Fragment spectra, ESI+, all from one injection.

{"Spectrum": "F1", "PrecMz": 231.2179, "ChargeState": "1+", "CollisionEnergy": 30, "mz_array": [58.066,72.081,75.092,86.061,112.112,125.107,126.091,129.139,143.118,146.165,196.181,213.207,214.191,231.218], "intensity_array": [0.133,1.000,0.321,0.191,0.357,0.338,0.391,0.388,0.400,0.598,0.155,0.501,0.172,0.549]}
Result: Ion C11H27N4O+, likely [M+H]+ of C11H26N4O; structure open. Confidence 0.95.
Ranked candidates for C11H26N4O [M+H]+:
  NCCCCNCCCNC(=O)CCCN (in silico) 17%
  NCCCNCCCCNC(=O)CCCN (in silico) 3%
  none of these 80%
Peak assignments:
  58.066 = C3H8N+
  72.081 = C4H10N+
  75.092 = C3H11N2+
  86.061 = C4H8NO+
  112.112 = C7H14N+
  125.107 = C7H13N2+
  126.091 = C7H12NO+
  129.139 = C7H17N2+
  143.118 = C7H15N2O+
  146.165 = C7H20N3+
  196.181 = C11H22N3+
  213.207 = C11H25N4+
  214.191 = C11H24N3O+
  231.218 = precursor

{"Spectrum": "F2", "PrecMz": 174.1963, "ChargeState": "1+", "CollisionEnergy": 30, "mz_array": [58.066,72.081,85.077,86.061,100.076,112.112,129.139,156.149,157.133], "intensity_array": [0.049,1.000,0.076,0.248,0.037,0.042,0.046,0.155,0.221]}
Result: Ion C9H24N3+, likely [M+H]+ of C9H23N3; structure open. Class: Organonitrogen compounds. Confidence 0.94.
Ranked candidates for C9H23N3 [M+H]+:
  N'-(4-aminobutyl)pentane-1,5-diamine, NCCCCCNCCCCN 18%
  1-N-(4-aminobutyl)pentane-1,4-diamine, CC(N)CCCNCCCCN 7%
  none of these 75%
Peak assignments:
  58.066 = C3H8N+
  72.081 = C4H10N+
  85.077 = C4H9N2+
  129.139 = C7H17N2+

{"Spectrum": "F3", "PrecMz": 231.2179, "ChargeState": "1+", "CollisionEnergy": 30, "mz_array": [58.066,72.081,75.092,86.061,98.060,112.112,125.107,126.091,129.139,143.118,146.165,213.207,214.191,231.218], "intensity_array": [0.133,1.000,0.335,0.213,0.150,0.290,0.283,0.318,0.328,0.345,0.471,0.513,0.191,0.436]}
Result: Ion C11H27N4O+, likely [M+H]+ of C11H26N4O; structure open. Confidence 0.96.
Ranked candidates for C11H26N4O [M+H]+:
  NCCCCNCCCNC(=O)CCCN (in silico) 17%
  NCCCNCCCCNC(=O)CCCN (in silico) 3%
  none of these 80%
Peak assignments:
  58.066 = C3H8N+
  72.081 = C4H10N+
  75.092 = C3H11N2+
  86.061 = C4H8NO+
  98.060 = C5H8NO+
  112.112 = C7H14N+
  125.107 = C7H13N2+
  126.091 = C7H12NO+
  129.139 = C7H17N2+
  143.118 = C7H15N2O+
  146.165 = C7H20N3+
  213.207 = C11H25N4+
  214.191 = C11H24N3O+
  231.218 = precursor

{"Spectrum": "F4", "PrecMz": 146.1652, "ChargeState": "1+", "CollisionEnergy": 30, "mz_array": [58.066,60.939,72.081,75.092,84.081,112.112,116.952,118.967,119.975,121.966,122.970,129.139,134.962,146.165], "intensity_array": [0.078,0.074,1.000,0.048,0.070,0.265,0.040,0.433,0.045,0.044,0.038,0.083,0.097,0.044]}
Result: The ion is C7H20N3+. Possibly formed in the source. Confidence 1.00.
Peak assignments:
  58.066 = C3H8N+
  72.081 = C4H10N+
  75.092 = C3H11N2+
  129.139 = C7H17N2+
  146.165 = precursor

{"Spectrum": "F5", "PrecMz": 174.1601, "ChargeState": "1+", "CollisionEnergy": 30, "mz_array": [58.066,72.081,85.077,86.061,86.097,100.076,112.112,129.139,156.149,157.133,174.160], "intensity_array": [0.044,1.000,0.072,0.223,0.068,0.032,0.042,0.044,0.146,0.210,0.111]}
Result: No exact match. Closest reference: a known compound, CCCC(=O)NCCCCNCCCN ([M+H]+ 216.2070), shifted by -42.0470 (-C3H6). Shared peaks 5, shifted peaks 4. That gives C8H19N3O ([M+H]+). Treat the relationship as a lead only.
Peak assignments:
  58.066 = C3H8N+
  72.081 = C4H10N+
  86.061 = C4H8NO+
  100.076 = C5H10NO+
  112.112 = C7H14N+
  129.139 = C7H17N2+
  157.133 = C8H17N2O+
  174.160 = precursor
